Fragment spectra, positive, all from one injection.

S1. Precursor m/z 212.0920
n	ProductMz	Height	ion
1	84.0815	100	C5H10N+ loss of C5H4O4
2	110.0610	9	C6H8NO+ loss of C4H6O3
3	120.0454	6	C7H6NO+ loss of C3H8O3
4	124.0760	38	C7H10NO+ loss of C3H4O3
5	138.0553	21	C7H8NO2+ loss of C3H6O2
6	138.0914	15	C8H12NO+ loss of C2H2O3
7	138.1286	6
8	152.0706	41	C8H10NO2+ loss of C2H4O2
9	152.1079	6
10	166.0334	13
11	166.0871	7	C9H12NO2+ loss of CH2O2
12	168.1134	10
13	180.0292	13
14	180.0657	73	C9H10NO3+ loss of CH4O
15	180.1024	6
16	184.0971	56	C9H14NO3+ loss of CO
17	194.0830	8	C10H12NO3+ loss of H2O
18	194.1193	9
19	194.1918	9
20	195.1026	6
21	198.0397	15
22	212.0918	23	C10H14NO4+ precursor
Ion formula C10H14NO4+; adduct and structure open. Estimated probability 0.99. Observed at 3.2 min.

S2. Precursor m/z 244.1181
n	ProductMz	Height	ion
1	81.0343	5	C5H5O+ loss of C6H13NO4
2	81.0706	4
3	102.0555	18	C4H8NO2+ loss of C7H10O3
4	104.0712	100	C4H10NO2+ loss of C7H8O3
5	109.0289	4	C6H5O2+ loss of C5H13NO3
6	109.0652	2
7	110.0607	3
8	113.0602	14	C6H9O2+ loss of C5H9NO3
9	124.0760	5	C7H10NO+ loss of C4H8O4
10	127.0394	4
11	141.0548	6	C7H9O3+ loss of C4H9NO2
12	141.0912	3
13	142.0867	3
14	152.0708	7	C8H10NO2+ loss of C3H8O3
15	152.1434	2
16	170.1544	3
17	184.0971	15	C9H14NO3+ loss of C2H4O2
18	200.0936	3
19	202.1080	4
20	212.0922	25	C10H14NO4+ loss of CH4O
21	244.1169	13	C11H18NO5+ precursor
Ion formula C11H18NO5+; adduct and structure open. Likely class: Carboxylic acids and derivatives. Estimated probability 0.99. Observed at 3.0 min.

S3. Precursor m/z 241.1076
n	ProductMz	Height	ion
1	93.0705	6	C7H9+ loss of C5H8O5
2	99.0446	5	C5H7O2+ loss of C7H10O3
3	107.0859	10	C8H11+ loss of C4H6O5
4	119.0859	6	C9H11+ loss of C3H6O5
5	121.0652	6	C8H9O+ loss of C4H8O4
6	125.0600	17	C7H9O2+ loss of C5H8O3
7	135.0807	16	C9H11O+ loss of C3H6O4
8	137.0600	5	C8H9O2+ loss of C4H8O3
9	139.0759	5	C8H11O2+ loss of C4H6O3
10	149.0963	8	C10H13O+ loss of C2H4O4
11	153.0549	6	C8H9O3+ loss of C4H8O2
12	159.1171	5
13	163.0755	14	C10H11O2+ loss of C2H6O3
14	167.0704	100	C9H11O3+ loss of C3H6O2
15	177.0914	9	C11H13O2+ loss of CH2O2 + H2O
16	181.0746	7
17	181.0861	14	C10H13O3+ loss of C2H4O2
18	195.0647	5
19	195.1018	7	C11H15O3+ loss of CH2O2
20	205.0860	7	C12H13O3+ loss of 2 H2O
21	223.0965	9
22	223.1324	5
Ion formula C12H17O5+; adduct and structure open. Estimated probability 1.00. Observed at 3.1 min.

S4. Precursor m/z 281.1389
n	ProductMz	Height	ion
1	181.1014	2
2	199.1119	5	C14H15O+ loss of CH6O4
3	209.0965	3
4	212.0833	24	C14H12O2+•
5	227.1069	100	C15H15O2+ loss of 3 H2O
6	245.1172	5
7	249.0883	2
8	249.1227	3
C15H21O5+; most likely C15H20O5 as [M+H]+. No structure assigned. Estimated probability 0.96. Observed at 2.8 min.

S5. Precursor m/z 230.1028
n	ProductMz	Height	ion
1	84.0815	55	C5H10N+ loss of C5H6O5
2	93.0708	10	C7H9+ loss of C3H7NO5
3	95.0499	13	C6H7O+ loss of C4H9NO4
4	99.0442	10	C5H7O2+ loss of C5H9NO3
5	102.0555	11	C4H8NO2+ loss of C6H8O3
6	104.0711	44	C4H10NO2+ loss of C6H6O3
7	113.0602	32	C6H9O2+ loss of C4H7NO3
8	118.0503	83	C4H8NO3+ loss of C6H8O2
9	121.1016	11	C9H13+ loss of CH3NO5
10	124.0765	11	C7H10NO+ loss of C3H6O4
11	130.0868	19	C6H12NO2+ loss of C4H4O3
12	152.0704	18	C8H10NO2+ loss of C2H6O3
13	170.0811	24	C8H12NO3+ loss of C2H4O2
14	177.0913	13
15	180.1391	10
16	184.0971	100	C9H14NO3+ loss of CH2O2
17	194.1181	12
18	198.0762	28	C9H12NO4+ loss of CH4O
19	212.0915	28
20	212.1657	9
21	213.0764	11	C10H13O5+ loss of NH3
22	230.1025	25	C10H16NO5+ precursor
C10H16NO5+; most likely C10H15NO5 as [M+H]+. No structure assigned. Likely class: Carboxylic acids and derivatives. Estimated probability 0.91. Observed at 2.8 min.

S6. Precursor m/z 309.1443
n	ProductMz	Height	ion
1	111.0448	2
2	147.0922	2
3	152.0711	2
4	154.0863	2
5	175.0755	2
6	203.0719	2
7	217.0996	6
8	231.1136	3
9	246.1125	2
10	249.0682	4
11	249.1236	76	C13H17N2O3+ loss of C2H4O2
12	255.1131	3
13	259.0718	2
14	260.1157	3
15	273.1243	7	C15H17N2O3+ loss of 2 H2O
16	277.0837	4
17	277.1193	15	C14H17N2O4+ loss of CH4O
18	291.0519	2
19	291.0957	5
20	291.1343	13	C15H19N2O4+ loss of H2O
21	291.1706	2
22	309.1454	100	C15H21N2O5+ precursor
C15H21N2O5+; most likely C15H20N2O5 as [M+H]+. No structure assigned. Estimated probability 0.71. Observed at 2.7 min.

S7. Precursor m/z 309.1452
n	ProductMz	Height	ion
1	84.0814	6	C5H10N+
2	123.0796	7
3	140.0707	5	C7H10NO2+ loss of C8H11NO3
4	152.0709	4	C8H10NO2+ loss of C7H11NO3
5	175.0749	4
6	203.0705	6	C12H11O3+ loss of C3H10N2O2
7	208.0970	11	C11H14NO3+ loss of C4H7NO2
8	222.1126	4	C12H16NO3+ loss of C3H5NO2
9	231.1137	15	C13H15N2O2+ loss of C2H6O3
10	235.1092	5	C12H15N2O3+ loss of C3H6O2
11	245.0454	4
12	245.1293	5	C14H17N2O2+ loss of CH2O2 + H2O
13	249.1241	8	C13H17N2O3+ loss of C2H4O2
14	259.1086	7	C14H15N2O3+ loss of CH6O2
15	263.1393	4	C14H19N2O3+ loss of CH2O2
16	273.0896	4
17	273.1215	4
18	277.1187	15	C14H17N2O4+ loss of CH4O
19	291.0972	15
20	291.1342	35	C15H19N2O4+ loss of H2O
21	291.1672	4
22	309.1446	100	C15H21N2O5+ precursor
Ion formula C15H21N2O5+; adduct and structure open. Estimated probability 1.00. Observed at 2.6 min.

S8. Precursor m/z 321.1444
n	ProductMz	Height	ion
1	132.0846	2
2	178.0499	3
3	215.1187	8	C13H15N2O+ loss of C3H6O4
4	227.1183	3
5	229.0972	3
6	232.1215	3
7	242.1045	5
8	243.1134	31	C14H15N2O2+ loss of C2H6O3
9	245.1286	5	C14H17N2O2+ loss of C2H4O3
10	260.1163	5
11	261.1236	19	C14H17N2O3+ loss of C2H4O2
12	271.1079	18	C15H15N2O3+ loss of CH6O2
13	279.1357	5	C14H19N2O4+ loss of C2H2O
14	289.1185	100	C15H17N2O4+ loss of CH4O
15	303.0973	5
16	303.1349	13	C16H19N2O4+ loss of H2O
17	321.1453	52	C16H21N2O5+ precursor
C16H21N2O5+; most likely C16H20N2O5 as [M+H]+. No structure assigned. Estimated probability 0.73. Observed at 2.6 min.

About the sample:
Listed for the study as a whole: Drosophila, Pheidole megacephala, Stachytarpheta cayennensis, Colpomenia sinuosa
MS platform: Q Exactive
Material: seawater dissolved organic matter
Extract: methanol (100%)
Latitude and longitude as deposited: 21.63 N, 158.05 W
Method: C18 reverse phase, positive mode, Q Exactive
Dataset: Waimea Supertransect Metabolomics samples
